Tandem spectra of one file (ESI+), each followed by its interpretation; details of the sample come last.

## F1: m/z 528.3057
356.296[0.03]|387.289[0.47] C25H39O3+|445.371[0.29]|510.298[1.00] C27H45NO6P+|510.348[0.03]
528.307[0.14] C27H47NO7P+ (precursor)
Identity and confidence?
Fragments are those of a lysophosphatidylethanolamine. Mass fits LPE 22:5, C27H46NO7P, as [M+H]+. tR 6.8 min.

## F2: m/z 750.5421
266.283[0.04]|279.267[0.04] C19H35O+|361.273[0.04] C23H37O3+|364.261[0.47] C18H39NO4P+|386.276[0.03]
387.288[1.00] C25H39O3+|390.276[0.03]|438.297[0.02]|510.298[0.08] C27H45NO6P+|609.523[0.50] C41H69O3+
700.523[0.02]|732.532[0.05] C43H75NO6P+|748.171[0.02]|750.542[0.97] C43H77NO7P+ (precursor)
Identity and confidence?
C43H77NO7P+; most likely C43H76NO7P as [M+H]+. No structure assigned. Likely class: Glycerophospholipids. tR 6.7 min.

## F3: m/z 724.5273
203.179[0.04] C15H23+|266.284[0.04] C18H36N+|269.226[0.03] C20H29+|279.268[0.03] C19H35O+|361.274[0.73] C23H37O3+
364.261[0.44] C18H39NO4P+|438.297[0.02]|484.281[0.08] C25H43NO6P+|583.509[0.26] C39H67O3+|706.517[0.05] C41H73NO6P+
722.238[0.02]|724.527[1.00] C41H75NO7P+ (precursor)
What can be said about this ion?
Composition C41H75NO7P+; not identified further. Likely class: Glycerophospholipids. tR 6.6 min.

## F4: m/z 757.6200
184.072[0.68]|185.077[0.04]|361.274[0.04]|604.528[0.02]|614.520[0.02]
615.523[0.03]|616.526[0.11]|698.484[0.03]|724.525[0.08]|731.607[0.18] C41H84N2O6P+
732.614[0.17]|745.591[0.96]|757.622[1.00] C43H86N2O6P+ (precursor)
What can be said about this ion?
Lipid: SM 38:2;O2 (C43H85N2O6P, [M+H]+). Only the total of carbons and double bonds is known. tR 6.6 min.

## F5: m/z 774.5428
184.073[0.07] C5H15NO4P+|292.300[0.05] C20H38N+|305.284[0.03]|385.273[1.00]|390.276[0.68] C20H41NO4P+
464.314[0.03]|508.283[0.11] C27H43NO6P+|633.525[0.42] C43H69O3+|756.534[0.08] C45H75NO6P+|760.587[0.03]
772.095[0.03]|774.544[0.88] C45H77NO7P+ (precursor)
Annotation?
Composition C45H77NO7P+; not identified further. Likely class: Glycerophospholipids. tR 6.7 min.

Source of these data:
Sample origin: Rattus norvegicus
Preparation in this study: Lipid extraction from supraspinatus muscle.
Setting: right shoulder
Time: 0 days after surgery
Material: supraspinatus muscle
Health: rotator cuff tear
Data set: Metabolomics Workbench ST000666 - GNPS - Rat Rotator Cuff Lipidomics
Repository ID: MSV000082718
